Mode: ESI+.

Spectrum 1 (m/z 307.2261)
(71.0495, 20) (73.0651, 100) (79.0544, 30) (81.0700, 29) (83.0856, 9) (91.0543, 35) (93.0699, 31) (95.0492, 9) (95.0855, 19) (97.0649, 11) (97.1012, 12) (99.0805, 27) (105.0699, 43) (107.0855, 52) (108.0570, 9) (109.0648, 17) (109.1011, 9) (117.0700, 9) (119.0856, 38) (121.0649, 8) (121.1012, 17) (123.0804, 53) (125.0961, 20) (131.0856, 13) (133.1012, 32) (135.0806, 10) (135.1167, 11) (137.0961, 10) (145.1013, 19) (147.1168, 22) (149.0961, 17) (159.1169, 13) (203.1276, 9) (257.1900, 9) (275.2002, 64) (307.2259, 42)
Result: The ion is C19H31O3+. Estimated probability 1.00. Elutes at 11.3 min.
Assigned peaks: m/z 71.0495 C4H7O+ | m/z 73.0651 C4H9O+ | m/z 79.0544 C6H7+ | m/z 81.0700 C6H9+ | m/z 83.0856 C6H11+ | m/z 91.0543 C7H7+ | m/z 93.0699 C7H9+ | m/z 95.0492 C6H7O+ | m/z 95.0855 C7H11+ | m/z 97.0649 C6H9O+ | m/z 97.1012 C7H13+ | m/z 99.0805 C6H11O+ | m/z 105.0699 C8H9+ | m/z 107.0855 C8H11+ | m/z 109.0648 C7H9O+ | m/z 109.1011 C8H13+ | m/z 117.0700 C9H9+ | m/z 119.0856 C9H11+ | m/z 121.0649 C8H9O+ | m/z 121.1012 C9H13+ | m/z 123.0804 C8H11O+ | m/z 125.0961 C8H13O+ | m/z 131.0856 C10H11+ | m/z 133.1012 C10H13+ | m/z 135.0806 C9H11O+ | m/z 135.1167 C10H15+ | m/z 137.0961 C9H13O+ | m/z 145.1013 C11H13+ | m/z 147.1168 C11H15+ | m/z 149.0961 C10H13O+ | m/z 159.1169 C12H15+ | m/z 257.1900 C18H25O+ (loss of CH6O2) | m/z 275.2002 C18H27O2+ (loss of CH4O) | m/z 307.2259 C19H31O3+ (precursor)

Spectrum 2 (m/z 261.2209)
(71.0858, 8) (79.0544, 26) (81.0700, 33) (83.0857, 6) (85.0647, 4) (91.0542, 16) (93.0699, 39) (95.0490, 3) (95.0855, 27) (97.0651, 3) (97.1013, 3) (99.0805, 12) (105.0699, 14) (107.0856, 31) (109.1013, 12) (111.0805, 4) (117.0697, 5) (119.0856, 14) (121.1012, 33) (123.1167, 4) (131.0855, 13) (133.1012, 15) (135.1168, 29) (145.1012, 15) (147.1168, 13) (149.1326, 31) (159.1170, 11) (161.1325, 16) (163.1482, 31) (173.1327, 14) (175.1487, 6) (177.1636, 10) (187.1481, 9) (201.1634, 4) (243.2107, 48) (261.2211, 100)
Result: The ion is C18H29O+. Estimated probability 1.00. Elutes at 11.2 min.
Assigned peaks: m/z 71.0858 C5H11+ | m/z 79.0544 C6H7+ | m/z 81.0700 C6H9+ | m/z 83.0857 C6H11+ | m/z 85.0647 C5H9O+ | m/z 91.0542 C7H7+ | m/z 93.0699 C7H9+ | m/z 95.0490 C6H7O+ | m/z 95.0855 C7H11+ | m/z 97.0651 C6H9O+ | m/z 97.1013 C7H13+ | m/z 99.0805 C6H11O+ | m/z 105.0699 C8H9+ | m/z 107.0856 C8H11+ | m/z 109.1013 C8H13+ | m/z 111.0805 C7H11O+ | m/z 117.0697 C9H9+ | m/z 119.0856 C9H11+ | m/z 121.1012 C9H13+ | m/z 123.1167 C9H15+ | m/z 131.0855 C10H11+ | m/z 133.1012 C10H13+ | m/z 135.1168 C10H15+ | m/z 145.1012 C11H13+ | m/z 147.1168 C11H15+ | m/z 149.1326 C11H17+ | m/z 159.1170 C12H15+ | m/z 161.1325 C12H17+ | m/z 163.1482 C12H19+ (loss of C6H10O) | m/z 173.1327 C13H17+ (loss of C5H12O) | m/z 175.1487 C13H19+ (loss of C5H10O) | m/z 177.1636 C13H21+ (loss of C5H8O) | m/z 187.1481 C14H19+ (loss of C4H10O) | m/z 201.1634 C15H21+ (loss of C3H8O) | m/z 243.2107 C18H27+ (loss of H2O) | m/z 261.2211 C18H29O+ (precursor)

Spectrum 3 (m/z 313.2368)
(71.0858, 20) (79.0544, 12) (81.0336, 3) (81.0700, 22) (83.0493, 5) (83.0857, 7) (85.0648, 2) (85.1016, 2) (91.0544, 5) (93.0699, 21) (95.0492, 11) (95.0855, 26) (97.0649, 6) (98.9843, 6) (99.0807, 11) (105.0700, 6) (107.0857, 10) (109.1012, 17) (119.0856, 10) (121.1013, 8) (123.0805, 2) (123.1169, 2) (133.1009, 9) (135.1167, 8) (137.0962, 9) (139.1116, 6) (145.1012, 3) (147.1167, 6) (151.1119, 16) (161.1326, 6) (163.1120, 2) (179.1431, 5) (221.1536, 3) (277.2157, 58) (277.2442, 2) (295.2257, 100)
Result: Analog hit: FA 18:2;O3 | [M+H-H2O]+ | delta +2.0157 | +H2. Ion formula C18H33O4+. Probably two more hydrogens (a reduced form); the site is not known. The link is tentative. Elutes at 11.3 min.
Assigned peaks: m/z 71.0858 C5H11+ | m/z 79.0544 C6H7+ | m/z 81.0700 C6H9+ | m/z 83.0493 C5H7O+ | m/z 83.0857 C6H11+ | m/z 85.0648 C5H9O+ | m/z 85.1016 C6H13+ | m/z 91.0544 C7H7+ | m/z 93.0699 C7H9+ | m/z 95.0492 C6H7O+ | m/z 95.0855 C7H11+ | m/z 97.0649 C6H9O+ | m/z 99.0807 C6H11O+ | m/z 105.0700 C8H9+ | m/z 107.0857 C8H11+ | m/z 109.1012 C8H13+ | m/z 119.0856 C9H11+ | m/z 121.1013 C9H13+ | m/z 123.0805 C8H11O+ | m/z 123.1169 C9H15+ | m/z 133.1009 C10H13+ | m/z 135.1167 C10H15+ | m/z 137.0962 C9H13O+ | m/z 139.1116 C9H15O+ | m/z 145.1012 C11H13+ | m/z 147.1167 C11H15+ | m/z 151.1119 C10H15O+ | m/z 161.1326 C12H17+ | m/z 163.1120 C11H15O+ | m/z 179.1431 C12H19O+ | m/z 277.2157 C18H29O2+ (loss of 2 H2O) | m/z 295.2257 C18H31O3+ (loss of H2O)

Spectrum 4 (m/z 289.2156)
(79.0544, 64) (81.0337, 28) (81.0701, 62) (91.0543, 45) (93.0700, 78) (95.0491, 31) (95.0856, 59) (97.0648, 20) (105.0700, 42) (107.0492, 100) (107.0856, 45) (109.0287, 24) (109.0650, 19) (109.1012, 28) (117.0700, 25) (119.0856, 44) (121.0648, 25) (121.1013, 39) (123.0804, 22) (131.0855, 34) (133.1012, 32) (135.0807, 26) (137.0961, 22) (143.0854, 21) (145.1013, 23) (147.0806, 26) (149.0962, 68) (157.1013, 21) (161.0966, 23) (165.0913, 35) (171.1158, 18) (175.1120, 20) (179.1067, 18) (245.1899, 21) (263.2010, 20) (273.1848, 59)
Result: Best ion formula, uncertain: C19H29O2+. Estimated probability 0.82. Elutes at 11.3 min.
Assigned peaks: m/z 79.0544 C6H7+ | m/z 81.0337 C5H5O+ | m/z 81.0701 C6H9+ | m/z 91.0543 C7H7+ | m/z 93.0700 C7H9+ | m/z 95.0491 C6H7O+ | m/z 95.0856 C7H11+ | m/z 97.0648 C6H9O+ | m/z 105.0700 C8H9+ | m/z 107.0492 C7H7O+ | m/z 107.0856 C8H11+ | m/z 109.0287 C6H5O2+ | m/z 109.0650 C7H9O+ | m/z 109.1012 C8H13+ | m/z 117.0700 C9H9+ | m/z 119.0856 C9H11+ | m/z 121.0648 C8H9O+ | m/z 121.1013 C9H13+ | m/z 123.0804 C8H11O+ | m/z 131.0855 C10H11+ | m/z 133.1012 C10H13+ | m/z 135.0807 C9H11O+ | m/z 137.0961 C9H13O+ | m/z 143.0854 C11H11+ | m/z 145.1013 C11H13+ | m/z 147.0806 C10H11O+ | m/z 149.0962 C10H13O+ | m/z 157.1013 C12H13+ | m/z 161.0966 C11H13O+ | m/z 165.0913 C10H13O2+ | m/z 175.1120 C12H15O+ | m/z 179.1067 C11H15O2+ | m/z 245.1899 C17H25O+ (loss of C2H4O) | m/z 263.2010 C17H27O2+ (loss of C2H2) | m/z 273.1848 C18H25O2+ (loss of CH4)

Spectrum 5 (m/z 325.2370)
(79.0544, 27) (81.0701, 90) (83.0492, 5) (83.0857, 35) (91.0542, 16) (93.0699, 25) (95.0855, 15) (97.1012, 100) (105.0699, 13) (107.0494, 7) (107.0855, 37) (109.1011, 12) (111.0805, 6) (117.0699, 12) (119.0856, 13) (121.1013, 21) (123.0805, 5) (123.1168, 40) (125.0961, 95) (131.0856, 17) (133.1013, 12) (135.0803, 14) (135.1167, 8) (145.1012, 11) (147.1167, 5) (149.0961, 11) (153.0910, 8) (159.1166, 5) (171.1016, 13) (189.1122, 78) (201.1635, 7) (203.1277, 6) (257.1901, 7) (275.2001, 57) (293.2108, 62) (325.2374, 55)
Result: Likely formula C19H32O4 ([M+H]+, ion C19H33O4+). Estimated probability 0.80. Elutes at 11.3 min.
Assigned peaks: m/z 79.0544 C6H7+ | m/z 81.0701 C6H9+ | m/z 83.0492 C5H7O+ | m/z 83.0857 C6H11+ | m/z 91.0542 C7H7+ | m/z 93.0699 C7H9+ | m/z 95.0855 C7H11+ | m/z 97.1012 C7H13+ | m/z 105.0699 C8H9+ | m/z 107.0494 C7H7O+ | m/z 107.0855 C8H11+ | m/z 109.1011 C8H13+ | m/z 111.0805 C7H11O+ | m/z 117.0699 C9H9+ | m/z 119.0856 C9H11+ | m/z 121.1013 C9H13+ | m/z 123.0805 C8H11O+ | m/z 123.1168 C9H15+ | m/z 125.0961 C8H13O+ | m/z 131.0856 C10H11+ | m/z 133.1013 C10H13+ | m/z 135.0803 C9H11O+ | m/z 135.1167 C10H15+ | m/z 145.1012 C11H13+ | m/z 147.1167 C11H15+ | m/z 149.0961 C10H13O+ | m/z 153.0910 C9H13O2+ | m/z 159.1166 C12H15+ | m/z 171.1016 C9H15O3+ | m/z 189.1122 C9H17O4+ | m/z 203.1277 C10H19O4+ | m/z 257.1901 C18H25O+ (loss of CH8O3) | m/z 275.2001 C18H27O2+ (loss of CH6O2) | m/z 293.2108 C18H29O3+ (loss of CH4O) | m/z 325.2374 C19H33O4+ (precursor)

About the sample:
Organism: Solanum lycopersicum
Mass spectrometer: Q Exactive
Preparation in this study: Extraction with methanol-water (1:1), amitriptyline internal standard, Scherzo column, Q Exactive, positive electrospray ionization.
Material: Seedling
Time: 24h
Method: Scherzo column, positive ESI, Q Exactive
Extract: methanol-water (1:1)
Dataset: Tomato Endophyte Positive Mode
Keywords: Tomato, Endophyte
